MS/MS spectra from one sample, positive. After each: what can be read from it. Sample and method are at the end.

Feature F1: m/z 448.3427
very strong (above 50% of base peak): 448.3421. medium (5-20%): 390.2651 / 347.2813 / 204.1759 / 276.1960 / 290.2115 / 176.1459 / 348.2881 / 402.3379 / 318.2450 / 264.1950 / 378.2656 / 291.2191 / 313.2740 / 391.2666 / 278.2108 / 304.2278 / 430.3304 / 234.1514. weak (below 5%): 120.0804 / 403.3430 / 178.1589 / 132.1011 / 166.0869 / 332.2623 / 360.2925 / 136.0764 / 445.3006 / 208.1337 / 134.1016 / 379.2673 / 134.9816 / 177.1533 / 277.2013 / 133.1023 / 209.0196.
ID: Peaks explained: 390.2651 C23H36NO4+, 204.1759 C14H22N+. Ion formula probably C27H46NO4+. Estimated probability 0.75. RT = 8.1 min

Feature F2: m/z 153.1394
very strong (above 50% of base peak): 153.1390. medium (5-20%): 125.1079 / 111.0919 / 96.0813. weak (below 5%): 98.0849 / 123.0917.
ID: Composition C9H17N2+; not identified further. Estimated probability 1.00. RT = 10.3 min

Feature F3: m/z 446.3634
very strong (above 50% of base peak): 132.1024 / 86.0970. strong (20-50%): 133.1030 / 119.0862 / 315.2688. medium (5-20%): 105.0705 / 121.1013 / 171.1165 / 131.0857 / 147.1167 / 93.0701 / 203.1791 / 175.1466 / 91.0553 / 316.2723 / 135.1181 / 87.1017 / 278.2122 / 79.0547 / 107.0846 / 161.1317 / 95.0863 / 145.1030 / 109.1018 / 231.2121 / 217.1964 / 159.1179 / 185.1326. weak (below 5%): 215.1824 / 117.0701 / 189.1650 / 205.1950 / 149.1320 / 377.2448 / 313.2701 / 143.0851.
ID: Diagnostic: 86.0970 leucine/isoleucine immonium. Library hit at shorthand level: FA 22:4 amide of leucine | C28H47NO3 | [M+H]+. RT = 8.4 min

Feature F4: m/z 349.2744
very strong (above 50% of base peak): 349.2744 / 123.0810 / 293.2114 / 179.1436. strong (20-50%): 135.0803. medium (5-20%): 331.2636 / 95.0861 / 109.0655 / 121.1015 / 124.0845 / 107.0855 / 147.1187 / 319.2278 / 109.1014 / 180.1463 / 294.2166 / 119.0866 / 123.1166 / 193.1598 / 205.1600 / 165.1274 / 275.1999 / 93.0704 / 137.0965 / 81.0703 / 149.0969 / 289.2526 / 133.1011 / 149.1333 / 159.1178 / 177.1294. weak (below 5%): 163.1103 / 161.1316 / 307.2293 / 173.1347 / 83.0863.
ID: Composition C22H37O3+; not identified further. Estimated probability 1.00. RT = 8.5 min

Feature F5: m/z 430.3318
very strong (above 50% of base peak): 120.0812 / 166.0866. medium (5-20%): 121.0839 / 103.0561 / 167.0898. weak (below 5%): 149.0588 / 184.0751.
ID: C27H44NO3+; most likely C27H43NO3 as [M+H]+. No structure assigned. Class: Carboxylic acids and derivatives. Estimated probability 1.00. RT = 8.5 min

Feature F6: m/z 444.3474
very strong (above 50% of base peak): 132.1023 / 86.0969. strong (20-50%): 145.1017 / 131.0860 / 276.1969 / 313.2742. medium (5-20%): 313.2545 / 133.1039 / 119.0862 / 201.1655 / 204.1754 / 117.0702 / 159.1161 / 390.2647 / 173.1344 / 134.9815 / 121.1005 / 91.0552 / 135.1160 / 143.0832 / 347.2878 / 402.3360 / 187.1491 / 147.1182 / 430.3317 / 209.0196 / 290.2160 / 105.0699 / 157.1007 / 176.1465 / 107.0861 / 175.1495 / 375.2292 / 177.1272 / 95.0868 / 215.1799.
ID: Tentative: FA 22:5 amide of leucine (C28H45NO3, [M+H]+). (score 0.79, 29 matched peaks). RT = 8.1 min

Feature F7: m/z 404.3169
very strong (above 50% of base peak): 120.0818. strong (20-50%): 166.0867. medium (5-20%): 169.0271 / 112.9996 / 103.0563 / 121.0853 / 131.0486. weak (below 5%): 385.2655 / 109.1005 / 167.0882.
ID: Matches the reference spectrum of Phe-C16:0. Formula C25H41NO3, ion [M+H]+, structure CCCCCCCCCCCCCCCC(=O)NC(Cc1ccccc1)C(=O)O. Could also be FA 16:0 amide of phenylalanine. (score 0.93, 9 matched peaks). RT = 8.4 min

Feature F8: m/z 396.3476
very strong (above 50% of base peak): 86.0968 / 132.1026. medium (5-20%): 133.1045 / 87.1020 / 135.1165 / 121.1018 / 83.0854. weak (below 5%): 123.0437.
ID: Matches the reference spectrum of FA 18:1 amide of leucine: C24H45NO3, ion [M+H]+. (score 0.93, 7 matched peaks). RT = 8.5 min

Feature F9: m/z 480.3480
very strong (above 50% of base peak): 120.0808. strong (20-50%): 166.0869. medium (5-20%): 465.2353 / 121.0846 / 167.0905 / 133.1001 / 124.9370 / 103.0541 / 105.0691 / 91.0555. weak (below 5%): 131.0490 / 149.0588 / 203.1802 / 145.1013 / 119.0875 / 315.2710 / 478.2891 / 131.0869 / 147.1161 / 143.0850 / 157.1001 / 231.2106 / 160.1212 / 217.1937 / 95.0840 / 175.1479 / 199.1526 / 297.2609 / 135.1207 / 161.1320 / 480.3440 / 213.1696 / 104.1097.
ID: C31H45NO3, seen as [M+H]+: FA 22:4 amide of phenylalanine. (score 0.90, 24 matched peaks). RT = 8.5 min

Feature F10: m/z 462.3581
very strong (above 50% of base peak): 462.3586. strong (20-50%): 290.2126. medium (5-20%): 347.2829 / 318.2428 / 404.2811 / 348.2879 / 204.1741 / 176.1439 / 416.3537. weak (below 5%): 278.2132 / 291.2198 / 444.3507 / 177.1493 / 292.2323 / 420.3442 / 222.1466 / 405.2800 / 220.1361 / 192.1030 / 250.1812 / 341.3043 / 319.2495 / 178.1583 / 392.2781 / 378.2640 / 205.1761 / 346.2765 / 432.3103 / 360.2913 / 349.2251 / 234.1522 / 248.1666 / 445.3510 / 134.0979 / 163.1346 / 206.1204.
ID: Main product ions: 404.2811 C24H38NO4+, 318.2428 C20H32NO2+, 290.2126 C18H28NO2+. Formula only (level 4): C28H47NO4, [M+H]+. RT = 8.3 min

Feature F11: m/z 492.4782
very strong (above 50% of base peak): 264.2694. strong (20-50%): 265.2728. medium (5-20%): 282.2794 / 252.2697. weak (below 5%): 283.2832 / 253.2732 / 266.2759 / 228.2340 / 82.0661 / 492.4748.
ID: Cer 18:1;O2/14:0, C32H63NO3, [M+H-H2O]+; ceramide by its class-specific fragments. RT = 10.4 min

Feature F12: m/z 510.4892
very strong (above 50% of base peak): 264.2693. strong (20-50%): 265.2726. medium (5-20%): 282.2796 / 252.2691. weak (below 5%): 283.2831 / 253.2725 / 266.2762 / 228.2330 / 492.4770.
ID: ceramide; Cer 18:1;O2/14:0; C32H63NO3; [M+H]+. RT = 10.4 min

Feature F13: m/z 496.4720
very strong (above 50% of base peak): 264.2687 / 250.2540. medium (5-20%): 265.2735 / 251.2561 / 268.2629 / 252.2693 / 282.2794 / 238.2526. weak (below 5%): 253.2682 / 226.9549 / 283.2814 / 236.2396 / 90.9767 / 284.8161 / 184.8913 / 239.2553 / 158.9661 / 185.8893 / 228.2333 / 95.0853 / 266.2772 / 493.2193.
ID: Main product ions: 282.2794 C18H36NO+, 264.2687 C18H34N+, 252.2693 C17H34N+, 250.2540 C17H32N+, 238.2526 C16H32N+. ceramide; Cer 31:1;O2; C31H61NO3; [M+H]+. RT = 10.1 min

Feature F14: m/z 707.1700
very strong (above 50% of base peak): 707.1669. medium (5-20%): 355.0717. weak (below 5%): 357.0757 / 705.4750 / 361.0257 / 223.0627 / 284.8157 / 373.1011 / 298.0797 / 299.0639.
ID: Not annotated. RT = 9.7 min

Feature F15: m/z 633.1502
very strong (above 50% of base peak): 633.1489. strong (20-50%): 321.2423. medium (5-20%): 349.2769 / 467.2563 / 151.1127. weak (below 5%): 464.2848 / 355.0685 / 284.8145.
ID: No annotation. RT = 9.2 min

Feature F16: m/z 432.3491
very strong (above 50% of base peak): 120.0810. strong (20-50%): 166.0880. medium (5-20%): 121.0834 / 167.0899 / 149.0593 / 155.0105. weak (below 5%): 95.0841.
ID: [M+H]+ of C27H45NO3; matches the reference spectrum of CCCCCCCCCCCCCCCCCC(=O)NC(Cc1ccccc1)C(=O)O. The spectrum does not place double bonds or branches. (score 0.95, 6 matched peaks). RT = 8.9 min

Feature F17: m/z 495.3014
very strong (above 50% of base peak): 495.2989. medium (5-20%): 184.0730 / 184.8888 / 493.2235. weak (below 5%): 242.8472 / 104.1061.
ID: No confident match or formula. RT = 9.4 min

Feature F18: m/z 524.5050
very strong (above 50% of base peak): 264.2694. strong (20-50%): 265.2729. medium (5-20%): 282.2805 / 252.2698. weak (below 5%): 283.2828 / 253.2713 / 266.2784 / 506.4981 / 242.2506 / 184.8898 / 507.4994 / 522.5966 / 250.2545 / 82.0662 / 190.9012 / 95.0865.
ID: Fragments: 282.2805 C18H36NO+, 264.2694 C18H34N+, 252.2698 C17H34N+. Level 3: Cer 18:1;O2/15:0 | C33H65NO3 | [M+H]+. RT = 10.7 min

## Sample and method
Source: Kyphosus
MS platform: maXis
Preparation in this study: Digesta homogenized in 50% MeOH/H2O (1:20 w/v), extracted at 4 C, dried, reconstituted with sulfadimethoxine internal standard. Kinetex polar C18 column, water/acetonitrile with 0.1% formic acid, Bruker maXis HD qToF, ESI positive, DDA.
Method: polar C18, ESI positive, DDA, maXis HD
Material: gut digesta
Extract: 50% MeOH/H2O
Gut section: midgut 2
Project: Fishgut Samples from Kona June 2019
Tags: fish, gut, GI tract, pyloric caecum, stomach
